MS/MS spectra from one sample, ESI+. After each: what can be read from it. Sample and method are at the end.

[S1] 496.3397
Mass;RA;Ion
184.073;999;C5H15NO4P+
104.107;466;C5H14NO+
496.339;171;precursor
478.329;82;C24H49NO6P+ loss of H2O
Assignment: Level 3: LPC 16:0 | C24H50NO7P | [M+H]+. RT 20.1 min.

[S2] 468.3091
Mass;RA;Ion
327.289;999;C20H39O3+ loss of C2H8NO4P
184.073;219;C5H15NO4P+
296.295;122;C19H38NO+ loss of C3H9O6P
104.107;114;C5H14NO+
322.310;71;C21H40NO+ loss of CH7O6P
155.010;59;C3H8O5P+
95.086;45;C7H11+
Assignment: Ion formula C22H47NO7P+; adduct and structure open. Likely class: Glycerophospholipids. (p = 1.00). RT 20.2 min.

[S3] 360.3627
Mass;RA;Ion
360.362;999;precursor
119.086;581;C9H11+
240.268;191;C16H34N+ loss of C9H12
136.112;58;C9H14N+
242.284;27;C16H36N+ loss of C9H10
Assignment: Ion formula C25H46N+; adduct and structure open. Likely class: Benzene and substituted derivatives. (p = 1.00). RT 20.3 min.

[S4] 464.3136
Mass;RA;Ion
292.300;999;C20H38N+ loss of C3H9O6P
310.310;498;C20H40NO+ loss of C3H7O5P
464.313;239;precursor
446.303;222;C23H45NO5P+ loss of H2O
390.277;137;C20H41NO4P+ loss of C3H6O2
155.010;40;C3H8O5P+
Assignment: [M+H]+ of LPE O-18:2, C23H46NO6P. (p = 0.95). RT 20.8 min.

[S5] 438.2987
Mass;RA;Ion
266.284;999;C18H36N+ loss of C3H9O6P
284.295;433;C18H38NO+ loss of C3H7O5P
420.287;185;C21H43NO5P+ loss of H2O
438.298;175;precursor
364.261;118;C18H39NO4P+ loss of C3H6O2
Assignment: C21H44NO6P, seen as [M+H]+: LPE O-16:1. Compound class: ether lysophosphatidylethanolamine. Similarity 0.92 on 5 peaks. RT 21.8 min.

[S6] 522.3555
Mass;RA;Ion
184.073;999;C5H15NO4P+
104.107;434;C5H14NO+
522.354;389;precursor
504.344;116;C26H51NO6P+ loss of H2O
Assignment: Level 3: LPC 18:1 | C26H52NO7P | [M+H]+. RT 22.3 min.

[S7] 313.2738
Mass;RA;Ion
313.273;999;precursor
257.247;120;C16H33O2+ loss of C3H4O
95.086;107;C7H11+
109.101;80;C8H13+
123.117;47;C9H15+ loss of C10H22O3
239.236;39;C16H31O+ loss of C3H6O2
97.101;38;C7H13+
137.132;21;C10H17+ loss of C9H20O3
103.075;17;C5H11O2+
111.117;12;C8H15+
221.226;9;C16H29+ loss of C3H8O3
117.091;7;C6H13O2+ loss of C13H24O
111.044;7;C6H7O2+
151.148;6;C11H19+ loss of C8H18O3
91.054;6;C7H7+
129.054;6;C6H9O3+ loss of C13H28
101.060;5;C5H9O2+
125.132;5;C9H17+ loss of C10H20O3
Assignment: Ion formula C19H37O3+; adduct and structure open. Likely class: Glycerolipids. (p = 1.00). RT 22.5 min.

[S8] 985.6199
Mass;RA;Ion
461.263;999;
863.502;587;
504.305;390;
597.242;341;
584.258;272;C21H48NO13P2+
341.304;198;
881.512;193;
443.252;179;
541.217;108;
559.227;104;
566.250;84;C21H46NO12P2+
615.254;73;
317.999;57;
330.982;50;
Assignment: Ion formula C46H96N2NaO14P2+; adduct and structure open. Another ion of the same compound would help confirm this. (p = 0.95). RT 22.6 min.

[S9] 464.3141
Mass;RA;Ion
292.299;999;C20H38N+ loss of C3H9O6P
310.310;812;C20H40NO+ loss of C3H7O5P
155.010;691;C3H8O5P+
464.312;356;precursor
446.302;229;C23H45NO5P+ loss of H2O
390.278;153;C20H41NO4P+ loss of C3H6O2
267.267;85;
421.270;69;
171.138;56;
341.303;55;
98.984;41;H4O4P+
Assignment: Level 3: C23H46NO6P | [M+H]+ | LPE O-18:2 or isomer. (ether lysophosphatidylethanolamine). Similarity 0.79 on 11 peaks. RT 22.9 min.

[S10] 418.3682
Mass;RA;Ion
400.357;999;C27H46NO+ loss of H2O
383.330;875;C27H43O+ loss of H2O + NH3
418.367;651;precursor
365.320;523;C27H41+ loss of 2 H2O + NH3
161.133;147;C12H17+
133.101;136;C10H13+
127.112;131;C8H15O+
111.117;121;C8H15+
109.101;120;C8H13+
271.206;119;
355.335;116;C26H43+ loss of CH5NO2
117.070;106;C9H9+
255.211;104;
175.148;103;C13H19+
215.179;100;C16H23+
151.112;96;C10H15O+
147.117;91;C11H15+
149.132;81;C11H17+
121.101;70;C9H13+
253.196;69;
135.117;66;C10H15+
297.276;63;
159.117;61;C12H15+
95.086;60;C7H11+
199.147;59;C15H19+
401.342;59;C27H45O2+ loss of NH3
203.178;57;
91.055;54;C7H7+
347.971;51;
119.084;51;
123.117;46;C9H15+
283.239;45;
187.148;43;C14H19+
201.163;41;C15H21+
Assignment: Ion formula C27H48NO2+; adduct and structure open. Likely class: Steroids and steroid derivatives. (p = 1.00). RT 23.0 min.

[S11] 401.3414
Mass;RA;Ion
383.330;999;C27H43O+ loss of H2O
401.340;762;precursor
273.221;648;C19H29O+ loss of C8H16O
255.210;440;C19H27+ loss of C8H18O2
365.319;225;C27H41+ loss of 2 H2O
127.111;128;C8H15O+
241.195;113;C18H25+ loss of C9H20O2
187.148;101;C14H19+
213.163;96;C16H21+ loss of C11H24O2
135.116;92;C10H15+
259.205;82;C18H27O+ loss of C9H18O
111.117;81;C8H15+
109.101;81;C8H13+
249.221;77;C17H29O+ loss of C10H16O
147.117;76;C11H15+
161.132;76;C12H17+
145.100;70;C11H13+
227.179;64;C17H23+ loss of C10H22O2
253.194;63;
175.148;62;C13H19+
189.164;59;C14H21+
129.127;59;C8H17O+
99.080;57;C6H11O+
231.174;54;C16H23O+ loss of C11H22O
271.205;52;C19H27O+ loss of C8H18O
201.163;50;
159.116;50;C12H15+
229.194;48;
245.188;47;
275.237;44;C19H31O+ loss of C8H14O
231.208;42;
163.148;40;C12H19+
123.117;40;C9H15+
Assignment: Ion formula C27H45O2+; adduct and structure open. Likely class: Steroids and steroid derivatives. (p = 1.00). RT 23.0 min.
Candidates, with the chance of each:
  20,22-dihydroxycholesterol, CC(C)CCC(O)C(C)(O)C1CCC2C3CC=C4CC(O)CCC4(C)C3CCC21C as [M+H-H2O]+ (19%)
  22-ketocholesterol, CC(C)CCC(=O)C(C)C1CCC2C3CC=C4CC(O)CCC4(C)C3CCC12C as [M+H]+ (13%)
  CC(CO)CCCC(C)C1C(=O)CC2C3CC=C4CCCCC4(C)C3CCC21C as [M+H]+ (5%)
  24-oxocholesterol (LMST01010133), CC(C)C(=O)CCC(C)C1CCC2C3CC=C4CC(O)CCC4(C)C3CCC12C as [M+H]+ (5%)
  CC(C)CC1OC1C(C)C1CCC2C3CCC4CC(=O)CCC4(C)C3CCC12C as [M+H]+ (in silico) (3%)
  something else (55%)

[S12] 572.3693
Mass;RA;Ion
513.294;999;C25H47NaO7P+ loss of C3H9N
104.107;660;C5H14NO+
146.982;296;C2H5NaO4P+
367.320;150;C23H43O3+
Assignment: Likely formula C28H56NO7P ([M+Na]+, ion C28H56NNaO7P+). Likely class: Glycerophospholipids. (p = 0.96). RT 23.1 min.

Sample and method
Source: Homo sapiens
Instrument: LTQ Orbitrap Velos
Run details: extract: MPLEx chloroform/methanol, organic phase (lipids); treatment: mock infection; time: 36 h; strain: Calu-3; material: cultured lung cells, lipid extract; method: lipidomics LC-MS/MS, positive mode, C18 column, LTQ Orbitrap Velos
Title: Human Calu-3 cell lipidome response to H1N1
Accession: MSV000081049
